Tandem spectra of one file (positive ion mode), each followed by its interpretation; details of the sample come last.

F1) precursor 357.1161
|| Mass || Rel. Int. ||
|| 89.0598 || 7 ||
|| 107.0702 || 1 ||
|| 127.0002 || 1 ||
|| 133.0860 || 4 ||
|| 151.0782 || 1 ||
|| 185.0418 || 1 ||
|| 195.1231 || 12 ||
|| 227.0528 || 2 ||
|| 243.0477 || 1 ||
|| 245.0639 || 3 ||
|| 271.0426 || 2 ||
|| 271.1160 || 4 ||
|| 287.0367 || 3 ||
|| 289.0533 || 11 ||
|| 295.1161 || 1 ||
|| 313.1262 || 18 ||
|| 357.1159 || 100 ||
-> Ion C14H22NaO9+, likely [M+Na]+ of C14H22O9; structure open. Observed at 385 s. Collision energy 30.
Possible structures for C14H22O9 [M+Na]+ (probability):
- C=CC(C)(C)OC1OC(COC(=O)CC(=O)O)C(O)C(O)C1O (in silico), p=0.07
- CC(C)=CCOC1OC(COC(=O)CC(=O)O)C(O)C(O)C1O (in silico), p=0.05
- something else, p=0.88
Peaks:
- 357.1159: C14H22NaO9+ precursor
- 313.1262: C13H22NaO7+
- 289.0533: C9H14NaO9+
- 287.0367: C9H12NaO9+
- 271.1160: C11H20NaO6+
- 271.0426: C9H12NaO8+
- 245.0639: C8H14NaO7+
- 227.0528: C8H12NaO6+
- 195.1231: C8H19O5+
- 133.0860: C6H13O3+
- 89.0598: C4H9O2+

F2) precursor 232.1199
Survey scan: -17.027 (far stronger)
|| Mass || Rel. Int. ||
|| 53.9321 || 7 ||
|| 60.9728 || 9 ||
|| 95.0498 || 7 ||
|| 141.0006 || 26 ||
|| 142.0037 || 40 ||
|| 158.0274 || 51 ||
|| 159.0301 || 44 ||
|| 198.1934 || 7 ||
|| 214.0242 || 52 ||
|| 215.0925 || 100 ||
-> No annotation. Observed at 385 s. Collision energy 30.

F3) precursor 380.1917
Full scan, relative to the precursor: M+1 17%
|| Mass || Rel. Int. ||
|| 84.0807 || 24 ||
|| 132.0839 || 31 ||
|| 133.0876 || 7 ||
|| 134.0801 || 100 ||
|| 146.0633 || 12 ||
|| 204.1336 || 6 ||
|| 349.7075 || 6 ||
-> Not annotated. Observed at 385 s. Collision energy 30.

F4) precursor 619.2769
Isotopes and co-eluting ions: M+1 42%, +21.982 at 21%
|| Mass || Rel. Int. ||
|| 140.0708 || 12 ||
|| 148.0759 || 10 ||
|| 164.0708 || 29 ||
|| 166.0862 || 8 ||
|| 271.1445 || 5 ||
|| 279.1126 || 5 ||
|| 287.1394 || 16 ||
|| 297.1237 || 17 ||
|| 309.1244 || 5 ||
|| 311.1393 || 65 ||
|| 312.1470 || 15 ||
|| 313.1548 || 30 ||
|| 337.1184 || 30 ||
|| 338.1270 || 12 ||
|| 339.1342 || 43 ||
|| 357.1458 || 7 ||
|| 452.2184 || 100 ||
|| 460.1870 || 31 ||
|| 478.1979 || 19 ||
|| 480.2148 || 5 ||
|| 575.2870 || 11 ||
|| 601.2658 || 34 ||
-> Ion C33H39N4O8+, likely [M+H]+ of C33H38N4O8; structure open. Class: Tetrapyrroles and derivatives. Observed at 385 s. Collision energy 30.
Possible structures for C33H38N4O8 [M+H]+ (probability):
- C=CC1=C(C)C(Cc2[nH]c(C3c4[nH]c(CC5NC(=O)C(C)=C5CCO)c(C)c4C(=O)C3C(=O)O)c(CCC(=O)O)c2C)NC1=O (in silico), p=0.17
- something else, p=0.83
Peaks:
- 601.2658: C33H37N4O7+
- 575.2870: C32H39N4O6+
- 478.1979: C26H28N3O6+
- 460.1870: C26H26N3O5+
- 452.2184: C25H30N3O5+
- 357.1458: C19H21N2O5+
- 339.1342: C19H19N2O4+
- 338.1270: C19H18N2O4+•
- 337.1184: C19H17N2O4+
- 313.1548: C18H21N2O3+
- 312.1470: C18H20N2O3+•
- 311.1393: C18H19N2O3+
- 309.1244: C18H17N2O3+
- 297.1237: C17H17N2O3+
- 287.1394: C16H19N2O3+
- 279.1126: C17H15N2O2+
- 271.1445: C16H19N2O2+
- 166.0862: C9H12NO2+
- 164.0708: C9H10NO2+
- 148.0759: C9H10NO+
- 140.0708: C7H10NO2+

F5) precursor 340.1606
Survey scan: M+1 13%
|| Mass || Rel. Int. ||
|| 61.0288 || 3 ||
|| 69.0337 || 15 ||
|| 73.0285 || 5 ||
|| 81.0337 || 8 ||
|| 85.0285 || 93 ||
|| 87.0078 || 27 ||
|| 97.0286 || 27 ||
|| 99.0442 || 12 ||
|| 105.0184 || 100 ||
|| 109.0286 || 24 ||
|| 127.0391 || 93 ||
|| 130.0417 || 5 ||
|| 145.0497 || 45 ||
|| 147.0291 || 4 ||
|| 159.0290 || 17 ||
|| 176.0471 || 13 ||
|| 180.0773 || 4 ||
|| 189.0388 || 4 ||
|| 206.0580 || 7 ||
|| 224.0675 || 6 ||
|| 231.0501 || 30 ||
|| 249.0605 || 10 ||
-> Ion C13H26NO9+, likely [M+NH4]+ of C13H22O9; structure open. Observed at 386 s. Collision energy 30.
Possible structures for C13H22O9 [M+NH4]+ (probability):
- CCCCOC1OC(COC(=O)CC(=O)O)C(O)C(O)C1O (in silico), p=0.11
- CC(C)COC1OC(COC(=O)CC(=O)O)C(O)C(O)C1O (in silico), p=0.03
- something else, p=0.86
Peaks:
- 176.0471: C10H8O3+•
- 159.0290: C6H7O5+
- 145.0497: C6H9O4+
- 127.0391: C6H7O3+
- 109.0286: C6H5O2+
- 105.0184: C3H5O4+
- 99.0442: C5H7O2+
- 97.0286: C5H5O2+
- 87.0078: C3H3O3+
- 85.0285: C4H5O2+
- 81.0337: C5H5O+
- 73.0285: C3H5O2+
- 69.0337: C4H5O+

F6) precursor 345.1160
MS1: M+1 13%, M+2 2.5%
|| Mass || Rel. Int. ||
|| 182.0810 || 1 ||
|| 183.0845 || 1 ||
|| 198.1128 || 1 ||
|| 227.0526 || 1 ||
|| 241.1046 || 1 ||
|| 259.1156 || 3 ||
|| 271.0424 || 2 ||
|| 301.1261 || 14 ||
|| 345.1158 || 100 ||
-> Ion C13H22NaO9+, likely [M+Na]+ of C13H22O9; structure open. Observed at 386 s. Collision energy 30.
Possible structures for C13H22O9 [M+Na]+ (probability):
- CCCCOC1OC(COC(=O)CC(=O)O)C(O)C(O)C1O (in silico), p=0.16
- CC(C)COC1OC(COC(=O)CC(=O)O)C(O)C(O)C1O (in silico), p=0.04
- CCC(C)OC1OC(COC(=O)CC(=O)O)C(O)C(O)C1O (in silico), p=0.03
- something else, p=0.77
Peaks:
- 345.1158: C13H22NaO9+ precursor
- 301.1261: C12H22NaO7+
- 271.0424: C9H12NaO8+
- 259.1156: C10H20NaO6+

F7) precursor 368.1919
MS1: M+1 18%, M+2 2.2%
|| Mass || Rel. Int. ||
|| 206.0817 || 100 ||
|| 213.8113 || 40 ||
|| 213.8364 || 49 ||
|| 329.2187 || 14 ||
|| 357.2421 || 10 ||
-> Unknown. Observed at 386 s. Collision energy 30.

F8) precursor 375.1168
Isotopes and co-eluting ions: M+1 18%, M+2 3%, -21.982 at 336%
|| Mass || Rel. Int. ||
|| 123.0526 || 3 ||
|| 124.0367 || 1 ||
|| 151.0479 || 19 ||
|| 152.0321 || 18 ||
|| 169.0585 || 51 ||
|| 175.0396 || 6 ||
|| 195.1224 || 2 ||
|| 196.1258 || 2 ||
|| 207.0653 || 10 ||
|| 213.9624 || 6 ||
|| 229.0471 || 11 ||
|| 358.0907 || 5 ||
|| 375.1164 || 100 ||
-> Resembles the [M+Na]+ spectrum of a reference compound (COc1cc(C=CCNC(CCC(N)=O)C(=O)O)ccc1O, m/z 331.1264); the precursor differs by +CO2. That gives C16H20N2O7 ([M+Na]+). Reads as a carboxyl group added. The link is tentative. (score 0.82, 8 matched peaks). Observed at 387 s. Collision energy 30.
Peaks:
- 375.1164: C16H20N2NaO7+ precursor
- 358.0907: C16H17NNaO7+
- 229.0471: C11H10NaO4+
- 207.0653: C11H11O4+
- 175.0396: C10H7O3+
- 169.0585: C5H10N2NaO3+
- 152.0321: C5H7NNaO3+
- 151.0479: C5H8N2NaO2+
- 124.0367: C4H7NNaO2+

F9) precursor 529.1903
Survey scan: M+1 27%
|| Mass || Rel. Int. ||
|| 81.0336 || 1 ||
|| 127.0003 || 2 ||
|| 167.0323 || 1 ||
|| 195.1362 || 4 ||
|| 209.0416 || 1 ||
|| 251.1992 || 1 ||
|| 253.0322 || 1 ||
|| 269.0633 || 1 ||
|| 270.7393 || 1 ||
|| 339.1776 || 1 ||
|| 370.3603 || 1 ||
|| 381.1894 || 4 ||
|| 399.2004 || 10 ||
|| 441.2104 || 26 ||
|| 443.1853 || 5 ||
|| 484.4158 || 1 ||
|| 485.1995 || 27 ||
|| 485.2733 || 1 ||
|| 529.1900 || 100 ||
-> Unassigned. Observed at 387 s. Collision energy 30.

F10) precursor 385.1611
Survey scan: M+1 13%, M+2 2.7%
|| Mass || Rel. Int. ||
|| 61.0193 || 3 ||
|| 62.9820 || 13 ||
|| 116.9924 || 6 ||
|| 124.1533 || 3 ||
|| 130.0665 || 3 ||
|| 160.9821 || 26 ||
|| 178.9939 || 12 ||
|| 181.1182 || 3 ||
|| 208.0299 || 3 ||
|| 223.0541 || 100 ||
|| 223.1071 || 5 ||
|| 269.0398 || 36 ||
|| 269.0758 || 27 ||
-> No confident match or formula. Observed at 388 s. Collision energy 30.

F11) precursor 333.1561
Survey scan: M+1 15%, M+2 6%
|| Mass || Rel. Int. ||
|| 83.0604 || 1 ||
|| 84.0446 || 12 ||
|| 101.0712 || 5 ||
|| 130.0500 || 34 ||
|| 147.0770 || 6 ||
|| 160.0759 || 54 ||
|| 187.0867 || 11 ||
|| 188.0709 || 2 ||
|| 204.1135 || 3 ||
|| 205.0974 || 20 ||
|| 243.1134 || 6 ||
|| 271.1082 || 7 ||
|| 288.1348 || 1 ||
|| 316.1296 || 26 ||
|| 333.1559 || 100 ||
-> Ion C16H21N4O4+, likely [M+H]+ of C16H20N4O4; structure open. Class: Carboxylic acids and derivatives. Observed at 388 s. Collision energy 30.
Peaks:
- 333.1559: C16H21N4O4+ precursor
- 316.1296: C16H18N3O4+
- 271.1082: C15H15N2O3+
- 243.1134: C14H15N2O2+
- 205.0974: C11H13N2O2+
- 204.1135: C11H14N3O+
- 187.0867: C11H11N2O+
- 160.0759: C10H10NO+
- 147.0770: C5H11N2O3+
- 130.0500: C5H8NO3+
- 101.0712: C4H9N2O+
- 84.0446: C4H6NO+

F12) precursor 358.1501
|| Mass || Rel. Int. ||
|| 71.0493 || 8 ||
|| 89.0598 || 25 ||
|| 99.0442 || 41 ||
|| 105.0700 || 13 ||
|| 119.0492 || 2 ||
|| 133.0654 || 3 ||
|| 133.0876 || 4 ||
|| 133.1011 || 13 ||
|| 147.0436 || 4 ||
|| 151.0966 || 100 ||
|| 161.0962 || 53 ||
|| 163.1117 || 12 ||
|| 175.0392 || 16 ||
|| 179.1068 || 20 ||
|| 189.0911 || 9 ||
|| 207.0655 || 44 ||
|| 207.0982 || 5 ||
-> Ion C16H24NO8+, likely [M+NH4]+ of C16H20O8; structure open. Observed at 390 s. Collision energy 30.
Peaks:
- 207.0655: C11H11O4+
- 189.0911: C12H13O2+
- 179.1068: C11H15O2+
- 175.0392: C10H7O3+
- 163.1117: C11H15O+
- 161.0962: C11H13O+
- 151.0966: C6H15O4+
- 133.1011: C10H13+
- 105.0700: C8H9+
- 99.0442: C5H7O2+
- 89.0598: C4H9O2+
- 71.0493: C4H7O+

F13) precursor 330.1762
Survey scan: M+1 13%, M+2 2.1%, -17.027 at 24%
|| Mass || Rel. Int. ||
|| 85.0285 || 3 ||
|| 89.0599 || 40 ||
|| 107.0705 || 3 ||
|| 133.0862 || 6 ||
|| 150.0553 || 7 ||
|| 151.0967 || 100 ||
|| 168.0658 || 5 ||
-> The ion is C12H28NO9+. Class: Organooxygen compounds. Observed at 390 s. Collision energy 30.
Peaks:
- 168.0658: C8H10NO3+
- 151.0967: C6H15O4+
- 150.0553: C8H8NO2+
- 133.0862: C6H13O3+
- 89.0599: C4H9O2+

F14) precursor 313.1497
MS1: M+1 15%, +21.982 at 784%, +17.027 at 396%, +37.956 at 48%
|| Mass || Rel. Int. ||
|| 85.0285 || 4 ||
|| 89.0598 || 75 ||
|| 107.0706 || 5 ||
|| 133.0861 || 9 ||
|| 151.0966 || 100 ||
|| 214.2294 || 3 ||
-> Ion C12H25O9+, likely [M+H]+ of C12H24O9; structure open. Observed at 391 s. Collision energy 30.
Possible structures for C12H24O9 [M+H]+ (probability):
- OCCOCCOCCOC1OC(CO)C(O)C(O)C1O (in silico), p=0.20
- something else, p=0.80
Peaks:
- 151.0966: C6H15O4+
- 133.0861: C6H13O3+
- 107.0706: C4H11O3+
- 89.0598: C4H9O2+

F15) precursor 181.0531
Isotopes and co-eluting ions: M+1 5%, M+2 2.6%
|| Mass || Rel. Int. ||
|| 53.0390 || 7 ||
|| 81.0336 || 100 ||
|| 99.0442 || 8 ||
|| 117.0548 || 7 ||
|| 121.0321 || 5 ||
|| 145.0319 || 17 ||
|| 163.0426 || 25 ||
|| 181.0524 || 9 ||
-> Ion C6H13O4S+, likely [M+H]+ of C6H12O4S; structure open. Observed at 393 s. Collision energy 30.
Possible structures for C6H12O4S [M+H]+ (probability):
- C[S+]([O-])CCC(O)CC(=O)O (in silico), p=0.22
- 4-hydroxy-5-methylsulfinylpentanoic acid, CS(=O)CC(O)CCC(=O)O, p=0.03
- something else, p=0.75
Peaks:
- 181.0524: C6H13O4S+ precursor
- 163.0426: C6H11O3S+
- 145.0319: C6H9O2S+
- 121.0321: C4H9O2S+
- 117.0548: C5H9O3+
- 99.0442: C5H7O2+
- 81.0336: C5H5O+
- 53.0390: C4H5+

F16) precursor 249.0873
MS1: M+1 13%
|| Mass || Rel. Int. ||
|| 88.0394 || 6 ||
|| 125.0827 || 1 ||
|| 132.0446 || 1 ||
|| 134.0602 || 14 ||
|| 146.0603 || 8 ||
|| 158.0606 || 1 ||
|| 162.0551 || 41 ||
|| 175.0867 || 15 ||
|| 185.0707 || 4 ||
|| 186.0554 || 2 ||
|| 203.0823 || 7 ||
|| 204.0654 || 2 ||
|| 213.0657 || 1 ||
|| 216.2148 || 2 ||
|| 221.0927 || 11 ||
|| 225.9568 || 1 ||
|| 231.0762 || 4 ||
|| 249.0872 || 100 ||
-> Ion C12H13N2O4+, likely [M+H]+ of C12H12N2O4; structure open. Observed at 393 s. Collision energy 30.
Possible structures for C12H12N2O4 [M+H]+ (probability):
- 2-formamido-3-(5-hydroxy-1H-indol-3-yl)propanoic acid, O=CNC(Cc1c[nH]c2ccc(O)cc12)C(=O)O, p=0.43
- something else, p=0.57
Peaks:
- 249.0872: C12H13N2O4+ precursor
- 231.0762: C12H11N2O3+
- 221.0927: C11H13N2O3+
- 203.0823: C11H11N2O2+
- 186.0554: C11H8NO2+
- 185.0707: C11H9N2O+
- 175.0867: C10H11N2O+
- 162.0551: C9H8NO2+
- 146.0603: C9H8NO+
- 134.0602: C8H8NO+
- 88.0394: C3H6NO2+

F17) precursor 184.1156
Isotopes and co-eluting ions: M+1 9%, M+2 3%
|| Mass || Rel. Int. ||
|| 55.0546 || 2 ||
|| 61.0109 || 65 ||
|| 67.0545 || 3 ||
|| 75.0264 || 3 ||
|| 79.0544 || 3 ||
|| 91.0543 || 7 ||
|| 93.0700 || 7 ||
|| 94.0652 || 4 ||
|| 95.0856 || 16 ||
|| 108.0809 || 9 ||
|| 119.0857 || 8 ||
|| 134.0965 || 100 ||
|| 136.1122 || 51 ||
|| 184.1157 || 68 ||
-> The ion is C10H18NS+. Observed at 394 s. Collision energy 30.
Peaks:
- 184.1157: C10H18NS+ precursor
- 136.1122: C9H14N+
- 134.0965: C9H12N+
- 119.0857: C9H11+
- 108.0809: C7H10N+
- 95.0856: C7H11+
- 94.0652: C6H8N+
- 93.0700: C7H9+
- 91.0543: C7H7+
- 61.0109: C2H5S+

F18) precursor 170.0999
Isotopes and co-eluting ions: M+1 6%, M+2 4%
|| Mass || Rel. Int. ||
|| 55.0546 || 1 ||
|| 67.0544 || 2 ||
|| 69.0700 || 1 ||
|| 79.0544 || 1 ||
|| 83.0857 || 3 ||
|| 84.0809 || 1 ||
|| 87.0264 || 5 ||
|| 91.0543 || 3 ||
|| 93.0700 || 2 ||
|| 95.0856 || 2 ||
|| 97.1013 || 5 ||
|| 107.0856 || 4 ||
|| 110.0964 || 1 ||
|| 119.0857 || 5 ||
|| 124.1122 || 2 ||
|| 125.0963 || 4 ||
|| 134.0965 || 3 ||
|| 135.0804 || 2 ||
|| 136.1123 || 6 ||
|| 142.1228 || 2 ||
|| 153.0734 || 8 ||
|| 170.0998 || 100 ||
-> The ion is C9H16NS+. Possibly formed in the source. Observed at 395 s. Collision energy 30.
Peaks:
- 170.0998: C9H16NS+ precursor
- 153.0734: C9H13S+
- 136.1123: C9H14N+
- 134.0965: C9H12N+
- 124.1122: C8H14N+
- 119.0857: C9H11+
- 110.0964: C7H12N+
- 107.0856: C8H11+
- 97.1013: C7H13+
- 95.0856: C7H11+
- 93.0700: C7H9+
- 91.0543: C7H7+
- 87.0264: C4H7S+
- 84.0809: C5H10N+
- 83.0857: C6H11+
- 79.0544: C6H7+
- 69.0700: C5H9+
- 67.0544: C5H7+
- 55.0546: C4H7+

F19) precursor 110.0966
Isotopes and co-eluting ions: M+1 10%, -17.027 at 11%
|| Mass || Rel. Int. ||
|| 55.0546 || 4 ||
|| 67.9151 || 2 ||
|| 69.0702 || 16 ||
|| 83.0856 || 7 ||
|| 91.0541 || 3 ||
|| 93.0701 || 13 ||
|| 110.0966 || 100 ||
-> The ion is C7H12N+. Observed at 395 s. Collision energy 30.
Peaks:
- 110.0966: C7H12N+ precursor
- 93.0701: C7H9+
- 83.0856: C6H11+
- 69.0702: C5H9+
- 55.0546: C4H7+

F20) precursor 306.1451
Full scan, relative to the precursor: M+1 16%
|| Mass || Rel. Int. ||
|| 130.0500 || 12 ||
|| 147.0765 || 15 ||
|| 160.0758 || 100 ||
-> Ion C15H20N3O4+, likely [M+H]+ of C15H19N3O4; structure open. Class: Carboxylic acids and derivatives. Observed at 396 s. Collision energy 30.
Possible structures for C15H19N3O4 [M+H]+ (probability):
- NC(=O)CCC(NCCc1c[nH]c2ccc(O)cc12)C(=O)O, p=0.10
- NC(CCC(=O)NCCc1c[nH]c2ccc(O)cc12)C(=O)O, p=0.07
- something else, p=0.83
Peaks:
- 160.0758: C10H10NO+
- 147.0765: C5H11N2O3+
- 130.0500: C5H8NO3+

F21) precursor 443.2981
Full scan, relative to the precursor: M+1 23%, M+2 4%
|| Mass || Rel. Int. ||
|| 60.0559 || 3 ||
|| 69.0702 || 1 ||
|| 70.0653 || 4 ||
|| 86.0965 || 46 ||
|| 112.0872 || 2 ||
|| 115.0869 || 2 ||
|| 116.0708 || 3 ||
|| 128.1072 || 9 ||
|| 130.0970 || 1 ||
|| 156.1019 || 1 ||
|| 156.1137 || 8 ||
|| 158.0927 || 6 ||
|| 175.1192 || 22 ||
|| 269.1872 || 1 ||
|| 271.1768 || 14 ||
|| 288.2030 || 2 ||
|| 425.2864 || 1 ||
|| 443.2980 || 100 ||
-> Ion C20H39N6O5+, likely [M+H]+ of C20H38N6O5; structure open. Observed at 397 s. Collision energy 30.
Possible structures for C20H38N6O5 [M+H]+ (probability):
- Leupeptin acid, CC(=O)NC(CC(C)C)C(=O)NC(CC(C)C)C(=O)NC(CCCN=C(N)N)C(=O)O, p=0.30
- something else, p=0.70
Peaks:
- 443.2980: C20H39N6O5+ precursor
- 271.1768: C12H23N4O3+
- 175.1192: C6H15N4O2+
- 158.0927: C6H12N3O2+
- 156.1137: C7H14N3O+
- 128.1072: C7H14NO+
- 116.0708: C5H10NO2+
- 115.0869: C5H11N2O+
- 112.0872: C5H10N3+
- 86.0965: C5H12N+
- 70.0653: C4H8N+

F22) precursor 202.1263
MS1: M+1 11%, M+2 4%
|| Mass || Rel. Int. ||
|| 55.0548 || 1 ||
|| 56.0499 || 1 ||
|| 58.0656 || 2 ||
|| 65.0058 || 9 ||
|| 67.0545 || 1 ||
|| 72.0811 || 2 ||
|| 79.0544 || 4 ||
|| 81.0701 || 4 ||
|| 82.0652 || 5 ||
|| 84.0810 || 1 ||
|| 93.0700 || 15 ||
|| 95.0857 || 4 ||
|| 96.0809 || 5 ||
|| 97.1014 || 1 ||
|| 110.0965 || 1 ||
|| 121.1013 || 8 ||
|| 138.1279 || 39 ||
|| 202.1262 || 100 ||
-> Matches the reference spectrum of 9-methanesulfinylnonanenitrile. Formula C10H19NOS, ion [M+H]+, structure S(C)(=O)CCCCCCCCC#N. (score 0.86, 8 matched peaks). Observed at 397 s. Collision energy 30.
Peaks:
- 202.1262: C10H20NOS+ precursor
- 138.1279: C9H16N+ from *CCCCCCCCC#N
- 121.1013: C9H13+
- 96.0809: C6H10N+ from *CCCCCC#N
- 95.0857: C7H11+
- 93.0700: C7H9+
- 82.0652: C5H8N+ from *CCCCC#N
- 81.0701: C6H9+
- 79.0544: C6H7+

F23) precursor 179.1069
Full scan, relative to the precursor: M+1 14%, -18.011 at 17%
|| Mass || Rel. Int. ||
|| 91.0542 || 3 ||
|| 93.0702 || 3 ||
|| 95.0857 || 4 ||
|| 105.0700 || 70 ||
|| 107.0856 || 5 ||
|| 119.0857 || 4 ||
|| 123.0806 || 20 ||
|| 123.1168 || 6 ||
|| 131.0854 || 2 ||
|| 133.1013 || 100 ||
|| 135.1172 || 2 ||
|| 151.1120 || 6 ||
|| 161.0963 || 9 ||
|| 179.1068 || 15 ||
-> The ion is C11H15O2+. Observed at 397 s. Collision energy 30.
Peaks:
- 179.1068: C11H15O2+ precursor
- 161.0963: C11H13O+
- 151.1120: C10H15O+
- 133.1013: C10H13+
- 123.1168: C9H15+
- 123.0806: C8H11O+
- 107.0856: C8H11+
- 105.0700: C8H9+
- 95.0857: C7H11+

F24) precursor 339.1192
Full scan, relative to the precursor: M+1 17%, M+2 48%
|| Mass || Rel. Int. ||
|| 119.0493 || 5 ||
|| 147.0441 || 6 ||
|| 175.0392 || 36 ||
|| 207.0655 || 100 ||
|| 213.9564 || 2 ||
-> Ion C15H19N2O7+, likely [M+H]+ of C15H18N2O7; structure open. Observed at 397 s. Collision energy 30.
Possible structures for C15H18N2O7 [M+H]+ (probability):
- COc1cc(C=CC(=O)NC(CC(N)=O)C(=O)O)cc(OC)c1O (in silico), p=0.17
- something else, p=0.83
Peaks:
- 207.0655: C11H11O4+
- 175.0392: C10H7O3+
- 147.0441: C9H7O2+
- 119.0493: C8H7O+

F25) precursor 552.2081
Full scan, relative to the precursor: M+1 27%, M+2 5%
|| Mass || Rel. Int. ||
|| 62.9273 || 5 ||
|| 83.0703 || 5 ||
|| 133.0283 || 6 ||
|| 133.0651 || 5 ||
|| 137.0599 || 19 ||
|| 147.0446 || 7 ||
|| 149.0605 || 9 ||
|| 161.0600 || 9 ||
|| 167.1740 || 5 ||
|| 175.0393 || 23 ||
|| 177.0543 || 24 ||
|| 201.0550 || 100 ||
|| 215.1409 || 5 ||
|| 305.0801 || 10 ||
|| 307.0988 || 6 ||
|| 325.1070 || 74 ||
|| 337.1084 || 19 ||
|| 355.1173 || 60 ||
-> Ion C26H34NO12+, likely [M+NH4]+ of C26H30O12; structure open. Observed at 398 s. Collision energy 30.
Peaks:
- 355.1173: C20H19O6+
- 325.1070: C19H17O5+
- 201.0550: C12H9O3+
- 177.0543: C10H9O3+
- 175.0393: C10H7O3+
- 161.0600: C10H9O2+
- 149.0605: C9H9O2+
- 147.0446: C9H7O2+
- 137.0599: C8H9O2+
- 133.0651: C9H9O+
- 133.0283: C8H5O2+

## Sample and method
Sample origin: Arabidopsis thaliana
Acquired on: Thermo Q Exactive HF hybrid Orbitrap
Material: plant tissue
Method: HILIC amide, positive mode
Data set: Arabidopsis Nit1 knockout metabolomics
